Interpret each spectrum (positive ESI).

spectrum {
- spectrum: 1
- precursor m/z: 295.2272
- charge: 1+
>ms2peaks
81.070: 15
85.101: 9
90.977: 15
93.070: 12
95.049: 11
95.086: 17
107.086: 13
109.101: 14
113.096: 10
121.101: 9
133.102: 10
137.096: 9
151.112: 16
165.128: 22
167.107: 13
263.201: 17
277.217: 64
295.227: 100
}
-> Level 3: related to the [M+H]+ ion of 6-Oxocativic acid, CC1=CC(=O)C2C(C)(C)CCCC2(C)C1CCC(C)CC(=O)O, with -C2H2 (-26.0157 Da). Formula C18H30O3, [M+H]+. The formula is firmer than the structure. Retention time: 10.7 min.
Assigned peaks: 81.070 = C6H9+ | 85.101 = C6H13+ | 93.070 = C7H9+ | 95.049 = C6H7O+ | 95.086 = C7H11+ | 107.086 = C8H11+ | 109.101 = C8H13+ | 113.096 = C7H13O+ | 121.101 = C9H13+ | 133.102 = C10H13+ | 137.096 = C9H13O+ | 151.112 = C10H15O+ | 165.128 = C11H17O+ | 167.107 = C10H15O2+ | 277.217 = C18H29O2+ loss of H2O | 295.227 = C18H31O3+ precursor

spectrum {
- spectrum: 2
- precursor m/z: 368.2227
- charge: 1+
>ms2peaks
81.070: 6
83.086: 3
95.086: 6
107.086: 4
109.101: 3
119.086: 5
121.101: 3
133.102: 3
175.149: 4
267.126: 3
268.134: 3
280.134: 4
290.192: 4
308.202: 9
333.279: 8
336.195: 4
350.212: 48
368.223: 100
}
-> The ion is C23H30NO3+. Retention time: 10.8 min.
Assigned peaks: 81.070 = C6H9+ | 83.086 = C6H11+ | 95.086 = C7H11+ | 107.086 = C8H11+ | 109.101 = C8H13+ | 119.086 = C9H11+ | 121.101 = C9H13+ | 133.102 = C10H13+ | 175.149 = C13H19+ | 268.134 = C17H18NO2+ | 280.134 = C18H18NO2+ loss of C5H12O | 290.192 = C21H24N+ loss of C2H6O3 | 308.202 = C21H26NO+ loss of C2H4O2 | 336.195 = C22H26NO2+ loss of CH4O | 350.212 = C23H28NO2+ loss of H2O | 368.223 = C23H30NO3+ precursor

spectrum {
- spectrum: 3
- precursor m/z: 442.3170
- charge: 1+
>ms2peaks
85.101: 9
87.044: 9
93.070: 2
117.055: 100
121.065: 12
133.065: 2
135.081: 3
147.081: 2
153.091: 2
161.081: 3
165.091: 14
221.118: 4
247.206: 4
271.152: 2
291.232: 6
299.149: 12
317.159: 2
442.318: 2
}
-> Likely formula C24H40O6 ([M+NH4]+, ion C24H44NO6+). Class: Phenol ethers. Retention time: 11.0 min.
Chance of each structure for C24H40O6 [M+NH4]+: CCCCCCCCCc1ccc(OCCOCCOCCOCC(=O)OC)cc1 0.43 | CCCCCCC(C)(C)c1ccc(OCCOCCOCCOCC(=O)OC)cc1 (in silico) 0.04 | not listed 0.53
Assigned peaks: 85.101 = C6H13+ | 87.044 = C4H7O2+ | 117.055 = C5H9O3+ | 121.065 = C8H9O+ | 165.091 = C10H13O2+ | 247.206 = C17H27O+ | 291.232 = C19H31O2+ | 299.149 = C15H23O6+ | 442.318 = C24H44NO6+ precursor

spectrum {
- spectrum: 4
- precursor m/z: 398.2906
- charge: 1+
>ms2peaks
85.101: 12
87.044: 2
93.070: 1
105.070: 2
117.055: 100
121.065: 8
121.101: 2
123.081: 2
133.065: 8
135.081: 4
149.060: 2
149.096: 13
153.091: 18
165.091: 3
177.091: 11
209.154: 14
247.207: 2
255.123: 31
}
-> The ion is C22H40NO5+. Class: Phenol ethers. Retention time: 11.0 min.
Assigned peaks: 85.101 = C6H13+ | 117.055 = C5H9O3+ | 121.065 = C8H9O+ | 133.065 = C9H9O+ | 135.081 = C9H11O+ | 149.096 = C10H13O+ | 153.091 = C9H13O2+ | 177.091 = C11H13O2+ | 209.154 = C13H21O2+ | 255.123 = C13H19O5+

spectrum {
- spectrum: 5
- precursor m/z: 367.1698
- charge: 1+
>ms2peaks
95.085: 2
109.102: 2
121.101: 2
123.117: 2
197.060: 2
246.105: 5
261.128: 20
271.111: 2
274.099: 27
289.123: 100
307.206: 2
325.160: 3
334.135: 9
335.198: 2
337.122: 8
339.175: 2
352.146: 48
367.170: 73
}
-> Ion formula probably C26H23O2+. Retention time: 11.1 min.
Assigned peaks: 261.128 = C19H17O+ | 274.099 = C19H14O2+• | 289.123 = C20H17O2+ loss of C6H6 | 337.122 = C24H17O2+ loss of C2H6 | 352.146 = C25H20O2+• | 367.170 = C26H23O2+ precursor

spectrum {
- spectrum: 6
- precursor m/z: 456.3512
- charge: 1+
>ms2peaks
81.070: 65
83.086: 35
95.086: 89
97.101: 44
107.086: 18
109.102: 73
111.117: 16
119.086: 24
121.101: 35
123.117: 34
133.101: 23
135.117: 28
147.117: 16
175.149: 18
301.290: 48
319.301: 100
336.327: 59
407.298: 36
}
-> Ion formula probably C26H50NO3S+. Retention time: 11.6 min.
Assigned peaks: 81.070 = C6H9+ | 83.086 = C6H11+ | 95.086 = C7H11+ | 97.101 = C7H13+ | 107.086 = C8H11+ | 109.102 = C8H13+ | 111.117 = C8H15+ | 119.086 = C9H11+ | 121.101 = C9H13+ | 123.117 = C9H15+ | 133.101 = C10H13+ | 135.117 = C10H15+ | 147.117 = C11H15+ | 175.149 = C13H19+ | 301.290 = C22H37+ | 319.301 = C22H39O+ | 336.327 = C22H42NO+ | 407.298 = C25H43O2S+ loss of CH7NO

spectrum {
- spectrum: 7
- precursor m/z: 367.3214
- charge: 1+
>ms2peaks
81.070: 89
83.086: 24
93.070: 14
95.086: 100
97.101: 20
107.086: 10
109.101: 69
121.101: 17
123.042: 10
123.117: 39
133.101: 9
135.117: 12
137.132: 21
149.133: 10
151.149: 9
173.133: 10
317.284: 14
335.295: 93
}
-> The ion is C23H43O3+. Retention time: 11.8 min.
Assigned peaks: 81.070 = C6H9+ | 83.086 = C6H11+ | 93.070 = C7H9+ | 95.086 = C7H11+ | 97.101 = C7H13+ | 107.086 = C8H11+ | 109.101 = C8H13+ | 121.101 = C9H13+ | 123.117 = C9H15+ | 133.101 = C10H13+ | 135.117 = C10H15+ | 137.132 = C10H17+ | 149.133 = C11H17+ | 151.149 = C11H19+ | 173.133 = C13H17+ | 317.284 = C22H37O+ loss of CH6O2 | 335.295 = C22H39O2+ loss of CH4O

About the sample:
Source given for the study: environmental samples
Mass spectrometer: Q Exactive
Material: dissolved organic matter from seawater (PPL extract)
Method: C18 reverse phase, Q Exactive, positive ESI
Extract: solid phase extraction (PPL), methanol
Setting: Station M
Dataset: Lab ETNP 2017 and 2018
Accession: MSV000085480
